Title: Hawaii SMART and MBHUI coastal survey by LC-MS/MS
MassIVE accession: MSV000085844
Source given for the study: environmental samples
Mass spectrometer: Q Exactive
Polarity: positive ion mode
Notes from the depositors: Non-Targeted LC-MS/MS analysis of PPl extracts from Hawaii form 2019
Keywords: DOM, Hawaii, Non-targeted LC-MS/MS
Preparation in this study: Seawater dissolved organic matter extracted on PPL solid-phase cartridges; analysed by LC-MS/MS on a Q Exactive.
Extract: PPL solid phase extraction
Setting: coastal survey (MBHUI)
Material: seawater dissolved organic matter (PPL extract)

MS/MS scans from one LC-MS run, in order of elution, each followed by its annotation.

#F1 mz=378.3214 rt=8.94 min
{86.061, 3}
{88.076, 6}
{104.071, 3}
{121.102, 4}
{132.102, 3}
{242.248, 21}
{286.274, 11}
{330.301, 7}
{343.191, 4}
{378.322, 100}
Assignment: Ion formula C20H44NO5+; adduct and structure open. Confidence 0.98.
Assigned peaks: 86.061 = C4H8NO+ | 88.076 = C4H10NO+ | 104.071 = C4H10NO2+ | 132.102 = C6H14NO2+ | 242.248 = C15H32NO+ | 286.274 = C17H36NO2+ (C3H8O3 lost) | 330.301 = C19H40NO3+ (CH4O2 lost) | 378.322 = C20H44NO5+ precursor

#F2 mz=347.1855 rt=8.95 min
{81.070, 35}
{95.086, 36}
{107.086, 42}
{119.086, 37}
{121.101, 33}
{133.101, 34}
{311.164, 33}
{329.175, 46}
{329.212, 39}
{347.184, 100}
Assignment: Ion formula C20H27O5+; adduct and structure open. Confidence 0.99.
Assigned peaks: 81.070 = C6H9+ | 95.086 = C7H11+ | 107.086 = C8H11+ | 119.086 = C9H11+ | 311.164 = C20H23O3+ (2 H2O lost) | 329.175 = C20H25O4+ (H2O lost) | 347.184 = C20H27O5+ precursor

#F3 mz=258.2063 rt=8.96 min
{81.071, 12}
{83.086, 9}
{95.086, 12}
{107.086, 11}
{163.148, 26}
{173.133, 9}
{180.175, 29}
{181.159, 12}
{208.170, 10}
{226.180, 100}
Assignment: Ion formula C14H28NO3+; adduct and structure open. Likely class: Fatty Acyls. Confidence 1.00.
Assigned peaks: 81.071 = C6H9+ | 83.086 = C6H11+ | 95.086 = C7H11+ | 107.086 = C8H11+ | 163.148 = C12H19+ (C2H9NO3 lost) | 173.133 = C13H17+ (CH11NO3 lost) | 180.175 = C12H22N+ (C2H6O3 lost) | 181.159 = C12H21O+ (C2H7NO2 lost) | 208.170 = C13H22NO+ (CH6O2 lost) | 226.180 = C13H24NO2+ (CH4O lost)

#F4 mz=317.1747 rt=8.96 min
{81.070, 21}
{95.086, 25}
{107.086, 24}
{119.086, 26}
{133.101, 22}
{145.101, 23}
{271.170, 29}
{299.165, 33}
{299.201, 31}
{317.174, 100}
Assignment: Ion formula C19H25O4+; adduct and structure open. Confidence 1.00.
Assigned peaks: 81.070 = C6H9+ | 95.086 = C7H11+ | 107.086 = C8H11+ | 119.086 = C9H11+ | 271.170 = C18H23O2+ (CH2O2 lost) | 299.165 = C19H23O3+ (H2O lost) | 317.174 = C19H25O4+ precursor

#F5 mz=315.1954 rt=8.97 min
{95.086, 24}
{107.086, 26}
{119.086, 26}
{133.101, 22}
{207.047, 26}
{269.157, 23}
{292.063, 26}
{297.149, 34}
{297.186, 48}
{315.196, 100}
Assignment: Ion formula C20H27O3+; adduct and structure open. Confidence 1.00.
Assigned peaks: 95.086 = C7H11+ | 107.086 = C8H11+ | 119.086 = C9H11+ | 297.186 = C20H25O2+ (H2O lost) | 315.196 = C20H27O3+ precursor
Possible structures (probability): 7% 4-Oxoretinoic acid, CC(C=CC1=C(C)C(=O)CCC1(C)C)=CC=CC(C)=CC(=O)O as [M+H]+ | 6% dihydroxyretinoate, CC(C=CC1=C(C)C(O)CCC1(C)CO)=CC=CC(C)=CC(=O)O as [M+H-H2O]+ | 3% Momilactone A, C=CC1(C)CCC2C(=CC3OC(=O)C4(C)C(=O)CCC2(C)C34)C1 as [M+H]+ | 84% something else

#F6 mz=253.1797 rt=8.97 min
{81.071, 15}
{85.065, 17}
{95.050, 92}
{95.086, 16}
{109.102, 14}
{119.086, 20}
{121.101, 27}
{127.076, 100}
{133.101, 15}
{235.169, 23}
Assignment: Ion C15H25O3+, likely [M+H]+ of C15H24O3; structure open. Confidence 0.89.
Assigned peaks: 81.071 = C6H9+ | 85.065 = C5H9O+ | 95.050 = C6H7O+ | 95.086 = C7H11+ | 109.102 = C8H13+ | 119.086 = C9H11+ | 127.076 = C7H11O2+ | 235.169 = C15H23O2+ (H2O lost)

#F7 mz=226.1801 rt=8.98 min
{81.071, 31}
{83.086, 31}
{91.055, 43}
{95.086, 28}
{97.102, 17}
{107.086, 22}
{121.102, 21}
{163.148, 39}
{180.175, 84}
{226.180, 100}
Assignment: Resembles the [M+H-H2O]+ spectrum of Brassylic acid (O=C(O)CCCCCCCCCCCC(=O)O, m/z 227.1642); the precursor differs by +HN -O. That gives C13H24NO2+. Likely change: O replaced by NH (such as acid to amide). The scaffold is a hypothesis. Possibly an in-source product of F3.
Assigned peaks: 81.071 = C6H9+ | 83.086 = C6H11+ | 91.055 = C7H7+ | 95.086 = C7H11+ | 97.102 = C7H13+ | 107.086 = C8H11+ | 163.148 = C12H19+ (CH5NO2 lost) | 180.175 = C12H22N+ (CH2O2 lost) | 226.180 = C13H24NO2+ precursor

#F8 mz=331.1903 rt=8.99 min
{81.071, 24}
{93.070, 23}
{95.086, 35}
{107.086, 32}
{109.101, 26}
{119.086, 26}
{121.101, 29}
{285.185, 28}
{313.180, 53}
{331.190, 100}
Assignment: Ion formula C20H27O4+; adduct and structure open. Confidence 1.00.
Assigned peaks: 81.071 = C6H9+ | 93.070 = C7H9+ | 95.086 = C7H11+ | 107.086 = C8H11+ | 109.101 = C8H13+ | 119.086 = C9H11+ | 285.185 = C19H25O2+ (CH2O2 lost) | 313.180 = C20H25O3+ (H2O lost) | 331.190 = C20H27O4+ precursor

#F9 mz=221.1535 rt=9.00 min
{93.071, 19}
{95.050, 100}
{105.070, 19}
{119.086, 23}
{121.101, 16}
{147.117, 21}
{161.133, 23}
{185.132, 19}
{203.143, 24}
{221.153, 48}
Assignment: Ion formula C14H21O2+; adduct and structure open. Confidence 1.00.
Assigned peaks: 93.071 = C7H9+ | 95.050 = C6H7O+ | 105.070 = C8H9+ | 119.086 = C9H11+ | 147.117 = C11H15+ (C3H6O2 lost) | 161.133 = C12H17+ (C2H4O2 lost) | 185.132 = C14H17+ (2 H2O lost) | 203.143 = C14H19O+ (H2O lost) | 221.153 = C14H21O2+ precursor

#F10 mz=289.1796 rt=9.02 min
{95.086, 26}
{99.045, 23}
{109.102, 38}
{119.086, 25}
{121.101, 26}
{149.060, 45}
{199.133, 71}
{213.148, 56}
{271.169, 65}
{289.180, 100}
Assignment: Ion formula C18H25O3+; adduct and structure open. Confidence 1.00.
Assigned peaks: 95.086 = C7H11+ | 99.045 = C5H7O2+ | 109.102 = C8H13+ | 119.086 = C9H11+ | 149.060 = C9H9O2+ | 199.133 = C11H19O3+ (C7H6 lost) | 213.148 = C12H21O3+ (C6H4 lost) | 271.169 = C18H23O2+ (H2O lost) | 289.180 = C18H25O3+ precursor

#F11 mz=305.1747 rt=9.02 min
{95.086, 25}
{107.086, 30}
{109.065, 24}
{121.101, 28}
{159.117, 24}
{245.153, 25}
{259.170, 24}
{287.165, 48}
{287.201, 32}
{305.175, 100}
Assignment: Ion formula C18H25O4+; adduct and structure open. Confidence 1.00.
Assigned peaks: 95.086 = C7H11+ | 107.086 = C8H11+ | 109.065 = C7H9O+ | 159.117 = C12H15+ | 259.170 = C17H23O2+ (CH2O2 lost) | 287.165 = C18H23O3+ (H2O lost) | 305.175 = C18H25O4+ precursor

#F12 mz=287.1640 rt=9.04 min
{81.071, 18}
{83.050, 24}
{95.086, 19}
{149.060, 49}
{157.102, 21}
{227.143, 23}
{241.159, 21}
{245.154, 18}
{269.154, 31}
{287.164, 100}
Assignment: Ion formula C18H23O3+; adduct and structure open. Confidence 1.00.
Assigned peaks: 81.071 = C6H9+ | 83.050 = C5H7O+ | 95.086 = C7H11+ | 149.060 = C9H9O2+ | 157.102 = C12H13+ | 227.143 = C16H19O+ (C2H4O2 lost) | 241.159 = C17H21O+ (CH2O2 lost) | 245.154 = C16H21O2+ (C2H2O lost) | 269.154 = C18H21O2+ (H2O lost) | 287.164 = C18H23O3+ precursor

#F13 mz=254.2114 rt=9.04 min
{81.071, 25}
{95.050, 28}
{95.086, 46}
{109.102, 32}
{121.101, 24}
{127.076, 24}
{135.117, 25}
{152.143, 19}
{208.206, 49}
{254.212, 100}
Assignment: Ion formula C15H28NO2+; adduct and structure open. Confidence 0.99.
Assigned peaks: 81.071 = C6H9+ | 95.050 = C6H7O+ | 95.086 = C7H11+ | 109.102 = C8H13+ | 127.076 = C7H11O2+ | 135.117 = C10H15+ | 152.143 = C10H18N+ | 208.206 = C14H26N+ (CH2O2 lost) | 254.212 = C15H28NO2+ precursor

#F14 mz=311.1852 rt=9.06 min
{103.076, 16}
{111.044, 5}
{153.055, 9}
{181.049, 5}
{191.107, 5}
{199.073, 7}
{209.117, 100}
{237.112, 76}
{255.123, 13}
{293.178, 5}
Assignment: Ion formula probably C17H27O5+. Confidence 0.83.
Assigned peaks: 103.076 = C5H11O2+ | 111.044 = C6H7O2+ | 153.055 = C8H9O3+ | 181.049 = C9H9O4+ | 191.107 = C12H15O2+ | 209.117 = C12H17O3+ | 237.112 = C13H17O4+ (C4H10O lost) | 255.123 = C13H19O5+ (C4H8 lost)

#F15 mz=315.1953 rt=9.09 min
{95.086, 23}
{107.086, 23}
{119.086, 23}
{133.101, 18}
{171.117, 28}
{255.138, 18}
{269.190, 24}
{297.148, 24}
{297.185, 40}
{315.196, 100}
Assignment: Ion formula C20H27O3+; adduct and structure open. Confidence 1.00.
Assigned peaks: 95.086 = C7H11+ | 107.086 = C8H11+ | 119.086 = C9H11+ | 171.117 = C13H15+ | 255.138 = C17H19O2+ (C3H8O lost) | 269.190 = C19H25O+ (CH2O2 lost) | 297.185 = C20H25O2+ (H2O lost) | 315.196 = C20H27O3+ precursor

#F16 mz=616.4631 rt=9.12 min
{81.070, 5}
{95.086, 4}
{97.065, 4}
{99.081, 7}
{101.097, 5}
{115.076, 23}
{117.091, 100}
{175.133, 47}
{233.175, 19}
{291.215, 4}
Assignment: [M+NH4]+ of C30H62O11: PPG (10), CC(O)COC(C)COC(C)COC(C)COC(C)COC(C)COC(C)COC(C)COC(C)COC(C)CO, or an isomer much like it. Likely class: Organooxygen compounds. Confidence 0.93.
Assigned peaks: 81.070 = C6H9+ | 95.086 = C7H11+ | 99.081 = C6H11O+ | 101.097 = C6H13O+ | 115.076 = C6H11O2+ | 117.091 = C6H13O2+ | 175.133 = C9H19O3+ | 233.175 = C12H25O4+
Possible structures for C30H62O11 [M+NH4]+ (probability): 47% PPG (10), CC(O)COC(C)COC(C)COC(C)COC(C)COC(C)COC(C)COC(C)COC(C)COC(C)CO | 10% CC(O)COC(C)COC(C)COC(C)COC(C)COCC(C)OCC(C)OCC(C)OCC(C)OCC(C)O | 43% something else

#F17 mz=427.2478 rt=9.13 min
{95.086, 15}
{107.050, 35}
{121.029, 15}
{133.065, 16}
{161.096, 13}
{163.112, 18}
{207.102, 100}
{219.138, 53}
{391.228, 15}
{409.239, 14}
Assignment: Ion formula C26H35O5+; adduct and structure open. Confidence 0.99.
Assigned peaks: 95.086 = C7H11+ | 107.050 = C7H7O+ | 121.029 = C7H5O2+ | 133.065 = C9H9O+ | 161.096 = C11H13O+ | 163.112 = C11H15O+ | 207.102 = C12H15O3+ | 219.138 = C14H19O2+ | 391.228 = C26H31O3+ (2 H2O lost) | 409.239 = C26H33O4+ (H2O lost)

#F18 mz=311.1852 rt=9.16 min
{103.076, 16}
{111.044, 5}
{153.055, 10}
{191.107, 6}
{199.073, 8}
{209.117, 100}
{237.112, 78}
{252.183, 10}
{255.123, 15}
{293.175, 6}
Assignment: Ion formula probably C17H27O5+. Confidence 0.83.
Assigned peaks: 103.076 = C5H11O2+ | 111.044 = C6H7O2+ | 153.055 = C8H9O3+ | 191.107 = C12H15O2+ | 209.117 = C12H17O3+ | 237.112 = C13H17O4+ (C4H10O lost) | 255.123 = C13H19O5+ (C4H8 lost) | 293.175 = C17H25O4+ (H2O lost)

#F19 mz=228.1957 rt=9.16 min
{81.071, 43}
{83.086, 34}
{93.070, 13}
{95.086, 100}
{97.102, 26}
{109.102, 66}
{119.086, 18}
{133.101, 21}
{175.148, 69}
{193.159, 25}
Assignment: Ion formula C13H26NO2+; adduct and structure open. Likely class: Fatty Acyls. Confidence 1.00.
Assigned peaks: 81.071 = C6H9+ | 83.086 = C6H11+ | 93.070 = C7H9+ | 95.086 = C7H11+ | 97.102 = C7H13+ | 109.102 = C8H13+ | 119.086 = C9H11+ | 175.148 = C13H19+ (2 H2O + NH3 lost) | 193.159 = C13H21O+ (H2O + NH3 lost)

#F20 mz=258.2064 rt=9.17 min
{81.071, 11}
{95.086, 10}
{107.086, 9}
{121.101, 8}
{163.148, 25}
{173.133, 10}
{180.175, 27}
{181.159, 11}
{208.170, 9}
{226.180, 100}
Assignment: Ion formula C14H28NO3+; adduct and structure open. Likely class: Fatty Acyls. Confidence 1.00.
Assigned peaks: 81.071 = C6H9+ | 95.086 = C7H11+ | 107.086 = C8H11+ | 163.148 = C12H19+ (C2H9NO3 lost) | 173.133 = C13H17+ (CH11NO3 lost) | 180.175 = C12H22N+ (C2H6O3 lost) | 181.159 = C12H21O+ (C2H7NO2 lost) | 208.170 = C13H22NO+ (CH6O2 lost) | 226.180 = C13H24NO2+ (CH4O lost)

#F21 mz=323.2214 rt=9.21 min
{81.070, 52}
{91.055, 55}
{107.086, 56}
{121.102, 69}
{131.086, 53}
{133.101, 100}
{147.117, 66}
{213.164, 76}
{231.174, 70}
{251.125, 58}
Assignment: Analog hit: Dihydrotestosterone | CC12CCC3C(CCC4CC(=O)CCC43C)C1CCC2O | [M+H]+ | delta +31.9898 | +O2. So [M+H]+ of C19H30O4. The link is tentative.
Assigned peaks: 81.070 = C6H9+ | 91.055 = C7H7+ | 107.086 = C8H11+ | 131.086 = C10H11+ | 147.117 = C11H15+ | 213.164 = C16H21+

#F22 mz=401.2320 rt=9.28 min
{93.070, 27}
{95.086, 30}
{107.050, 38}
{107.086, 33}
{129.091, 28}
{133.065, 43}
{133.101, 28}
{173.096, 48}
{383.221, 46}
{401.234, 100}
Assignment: Ion formula C24H33O5+; adduct and structure open. Confidence 0.99.
Assigned peaks: 93.070 = C7H9+ | 95.086 = C7H11+ | 107.050 = C7H7O+ | 107.086 = C8H11+ | 129.091 = C7H13O2+ | 133.065 = C9H9O+ | 173.096 = C12H13O+ | 383.221 = C24H31O4+ (H2O lost) | 401.234 = C24H33O5+ precursor

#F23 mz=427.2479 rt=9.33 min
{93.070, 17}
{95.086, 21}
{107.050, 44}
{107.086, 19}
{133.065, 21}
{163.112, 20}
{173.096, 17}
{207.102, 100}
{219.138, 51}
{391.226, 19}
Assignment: Ion formula C26H35O5+; adduct and structure open. Confidence 0.99.
Assigned peaks: 93.070 = C7H9+ | 95.086 = C7H11+ | 107.050 = C7H7O+ | 107.086 = C8H11+ | 133.065 = C9H9O+ | 163.112 = C11H15O+ | 173.096 = C12H13O+ | 207.102 = C12H15O3+ | 219.138 = C14H19O2+

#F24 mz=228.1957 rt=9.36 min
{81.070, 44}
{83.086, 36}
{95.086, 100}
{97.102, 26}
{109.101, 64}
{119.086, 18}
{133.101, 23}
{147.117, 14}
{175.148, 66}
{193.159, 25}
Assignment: Ion formula C13H26NO2+; adduct and structure open. Likely class: Fatty Acyls. Confidence 1.00.
Assigned peaks: 81.070 = C6H9+ | 83.086 = C6H11+ | 95.086 = C7H11+ | 97.102 = C7H13+ | 109.101 = C8H13+ | 119.086 = C9H11+ | 147.117 = C11H15+ (C2H11NO2 lost) | 175.148 = C13H19+ (2 H2O + NH3 lost) | 193.159 = C13H21O+ (H2O + NH3 lost)

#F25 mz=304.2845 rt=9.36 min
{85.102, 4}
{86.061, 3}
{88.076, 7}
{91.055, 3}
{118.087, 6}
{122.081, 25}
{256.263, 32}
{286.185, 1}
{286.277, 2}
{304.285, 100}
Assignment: Ion formula C17H38NO3+; adduct and structure open. Confidence 1.00.
Assigned peaks: 85.102 = C6H13+ | 86.061 = C4H8NO+ | 88.076 = C4H10NO+ | 91.055 = C7H7+ | 118.087 = C5H12NO2+ | 122.081 = C4H12NO3+ | 256.263 = C16H34NO+ (CH4O2 lost) | 304.285 = C17H38NO3+ precursor

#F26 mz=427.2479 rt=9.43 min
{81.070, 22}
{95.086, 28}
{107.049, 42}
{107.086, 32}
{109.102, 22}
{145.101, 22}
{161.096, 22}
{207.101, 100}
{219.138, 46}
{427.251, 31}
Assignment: Ion formula C26H35O5+; adduct and structure open. Confidence 0.99.
Assigned peaks: 81.070 = C6H9+ | 95.086 = C7H11+ | 107.049 = C7H7O+ | 107.086 = C8H11+ | 109.102 = C8H13+ | 161.096 = C11H13O+ | 207.101 = C12H15O3+ | 219.138 = C14H19O2+ | 427.251 = C26H35O5+ precursor

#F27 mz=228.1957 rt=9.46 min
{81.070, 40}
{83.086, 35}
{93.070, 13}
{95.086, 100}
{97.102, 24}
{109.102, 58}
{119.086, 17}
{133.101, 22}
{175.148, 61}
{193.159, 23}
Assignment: Ion formula C13H26NO2+; adduct and structure open. Likely class: Fatty Acyls. Confidence 1.00.
Assigned peaks: 81.070 = C6H9+ | 83.086 = C6H11+ | 93.070 = C7H9+ | 95.086 = C7H11+ | 97.102 = C7H13+ | 109.102 = C8H13+ | 119.086 = C9H11+ | 175.148 = C13H19+ (2 H2O + NH3 lost) | 193.159 = C13H21O+ (H2O + NH3 lost)

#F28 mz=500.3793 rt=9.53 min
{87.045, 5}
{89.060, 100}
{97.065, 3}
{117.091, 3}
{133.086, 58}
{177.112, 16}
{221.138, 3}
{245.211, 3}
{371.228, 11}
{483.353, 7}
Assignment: Ion C24H54NO9+, likely [M+NH4]+ of C24H50O9; structure open. Likely class: Organooxygen compounds. Confidence 0.98.
Assigned peaks: 87.045 = C4H7O2+ | 89.060 = C4H9O2+ | 177.112 = C8H17O4+ | 371.228 = C16H35O9+ | 483.353 = C24H51O9+ (NH3 lost)
Possible structures for C24H50O9 [M+NH4]+ (probability): 47% CCCCCCCCOCCOCCOCCOCCOCCOCCOCCOCCO | 5% CCCCC(CC)COCCOCCOCCOCCOCCOCCOCCOCCO | 48% something else

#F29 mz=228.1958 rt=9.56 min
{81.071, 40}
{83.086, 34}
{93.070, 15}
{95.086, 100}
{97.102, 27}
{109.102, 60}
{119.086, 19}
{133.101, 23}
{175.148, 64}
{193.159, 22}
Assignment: Ion formula C13H26NO2+; adduct and structure open. Likely class: Fatty Acyls. Confidence 1.00.
Assigned peaks: 81.071 = C6H9+ | 83.086 = C6H11+ | 93.070 = C7H9+ | 95.086 = C7H11+ | 97.102 = C7H13+ | 109.102 = C8H13+ | 119.086 = C9H11+ | 175.148 = C13H19+ (2 H2O + NH3 lost) | 193.159 = C13H21O+ (H2O + NH3 lost)

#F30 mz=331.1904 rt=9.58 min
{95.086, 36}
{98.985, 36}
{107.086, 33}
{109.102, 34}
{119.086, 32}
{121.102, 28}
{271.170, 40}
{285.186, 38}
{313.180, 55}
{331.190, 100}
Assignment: Ion formula C20H27O4+; adduct and structure open. Confidence 1.00.
Assigned peaks: 95.086 = C7H11+ | 107.086 = C8H11+ | 109.102 = C8H13+ | 119.086 = C9H11+ | 271.170 = C18H23O2+ (C2H4O2 lost) | 285.186 = C19H25O2+ (CH2O2 lost) | 313.180 = C20H25O3+ (H2O lost) | 331.190 = C20H27O4+ precursor

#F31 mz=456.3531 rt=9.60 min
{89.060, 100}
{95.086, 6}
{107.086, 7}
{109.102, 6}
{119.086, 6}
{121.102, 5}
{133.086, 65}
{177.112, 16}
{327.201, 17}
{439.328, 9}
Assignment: Ion C22H50NO8+, likely [M+NH4]+ of C22H46O8; structure open. Likely class: Organooxygen compounds. Confidence 0.96.
Assigned peaks: 89.060 = C4H9O2+ | 95.086 = C7H11+ | 107.086 = C8H11+ | 109.102 = C8H13+ | 119.086 = C9H11+ | 177.112 = C8H17O4+ | 327.201 = C14H31O8+ | 439.328 = C22H47O8+ (NH3 lost)
Possible structures for C22H46O8 [M+NH4]+ (probability): 50% CCCCCCCCOCCOCCOCCOCCOCCOCCOCCO | 7% CCCCC(CC)COCCOCCOCCOCCOCCOCCOCCO | 43% something else

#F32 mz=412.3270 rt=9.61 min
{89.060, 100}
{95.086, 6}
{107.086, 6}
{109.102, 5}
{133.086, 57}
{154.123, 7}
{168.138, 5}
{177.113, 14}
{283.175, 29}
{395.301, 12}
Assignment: Ion C20H46NO7+, likely [M+NH4]+ of C20H42O7; structure open. Confidence 0.98.
Assigned peaks: 89.060 = C4H9O2+ | 95.086 = C7H11+ | 107.086 = C8H11+ | 109.102 = C8H13+ | 154.123 = C9H16NO+ | 168.138 = C10H18NO+ | 177.113 = C8H17O4+ | 283.175 = C12H27O7+ | 395.301 = C20H43O7+ (NH3 lost)
Possible structures for C20H42O7 [M+NH4]+ (probability): 43% CCCCCCCCOCCOCCOCCOCCOCCOCCO | 3% CCCCC(CC)COCCOCCOCCOCCOCCOCCO | 54% something else

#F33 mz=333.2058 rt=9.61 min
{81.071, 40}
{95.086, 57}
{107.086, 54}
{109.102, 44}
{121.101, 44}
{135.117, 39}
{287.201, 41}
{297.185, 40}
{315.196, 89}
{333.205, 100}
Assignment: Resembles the [M+H-2H2O]+ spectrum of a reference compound (CC1CCC2(CO)C(C(=O)O)=CCCC2C1(C)CCC(CO)CCO, m/z 319.2268); the precursor differs by +O -H2. That gives C20H29O4+. The scaffold is a hypothesis.
Assigned peaks: 81.071 = C6H9+ | 95.086 = C7H11+ | 107.086 = C8H11+ | 109.102 = C8H13+ | 135.117 = C10H15+ | 287.201 = C19H27O2+ (CH2O2 lost) | 297.185 = C20H25O2+ (2 H2O lost) | 315.196 = C20H27O3+ (H2O lost) | 333.205 = C20H29O4+ precursor

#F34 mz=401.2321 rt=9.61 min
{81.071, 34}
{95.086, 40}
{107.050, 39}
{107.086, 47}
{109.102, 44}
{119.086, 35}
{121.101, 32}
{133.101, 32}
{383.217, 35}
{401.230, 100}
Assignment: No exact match. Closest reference: Bufalin, CC12CCC(O)CC1CCC1C2CCC2(C)C(c3ccc(=O)oc3)CCC12O ([M+H]+ 387.2530), shifted by +13.9793 (+O -H2). So [M+H]+ of C24H32O5. The formula is firmer than the structure.
Assigned peaks: 81.071 = C6H9+ | 95.086 = C7H11+ | 107.050 = C7H7O+ | 107.086 = C8H11+ | 109.102 = C8H13+ | 119.086 = C9H11+ | 401.230 = C24H33O5+ precursor

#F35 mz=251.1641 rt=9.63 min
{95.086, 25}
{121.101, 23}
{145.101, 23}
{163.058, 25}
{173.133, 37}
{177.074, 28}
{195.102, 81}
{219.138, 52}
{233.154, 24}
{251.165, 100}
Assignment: Ion C15H23O3+, likely [M+H]+ of C15H22O3; structure open. Confidence 0.93.
Assigned peaks: 95.086 = C7H11+ | 173.133 = C13H17+ (C2H6O3 lost) | 195.102 = C11H15O3+ (C4H8 lost) | 219.138 = C14H19O2+ (CH4O lost) | 233.154 = C15H21O2+ (H2O lost) | 251.165 = C15H23O3+ precursor

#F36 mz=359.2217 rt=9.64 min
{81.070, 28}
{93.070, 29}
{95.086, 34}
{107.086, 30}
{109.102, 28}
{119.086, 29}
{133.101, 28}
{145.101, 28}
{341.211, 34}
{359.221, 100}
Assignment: Ion formula C22H31O4+; adduct and structure open. Confidence 1.00.
Assigned peaks: 81.070 = C6H9+ | 93.070 = C7H9+ | 95.086 = C7H11+ | 107.086 = C8H11+ | 109.102 = C8H13+ | 119.086 = C9H11+ | 341.211 = C22H29O3+ (H2O lost) | 359.221 = C22H31O4+ precursor
Possible structures for C22H30O4 [M+H]+ (probability): 16% Canrenoic acid, CC12CCC(=O)C=C1C=CC1C2CCC2(C)C1CCC2(O)CCC(=O)O | 84% something else

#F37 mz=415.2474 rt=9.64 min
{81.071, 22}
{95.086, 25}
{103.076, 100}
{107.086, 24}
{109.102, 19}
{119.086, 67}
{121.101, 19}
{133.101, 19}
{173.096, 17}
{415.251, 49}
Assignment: Level 4: C25H35O5+.
Assigned peaks: 81.071 = C6H9+ | 95.086 = C7H11+ | 103.076 = C5H11O2+ | 107.086 = C8H11+ | 109.102 = C8H13+ | 119.086 = C9H11+ | 173.096 = C12H13O+ | 415.251 = C25H35O5+ precursor

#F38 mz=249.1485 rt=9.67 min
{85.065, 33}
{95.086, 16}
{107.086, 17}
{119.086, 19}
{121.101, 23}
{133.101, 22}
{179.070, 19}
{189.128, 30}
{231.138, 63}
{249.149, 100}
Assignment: Ion formula C15H21O3+; adduct and structure open. Confidence 1.00.
Assigned peaks: 85.065 = C5H9O+ | 95.086 = C7H11+ | 107.086 = C8H11+ | 119.086 = C9H11+ | 179.070 = C10H11O3+ (C5H10 lost) | 189.128 = C13H17O+ (C2H4O2 lost) | 231.138 = C15H19O2+ (H2O lost) | 249.149 = C15H21O3+ precursor
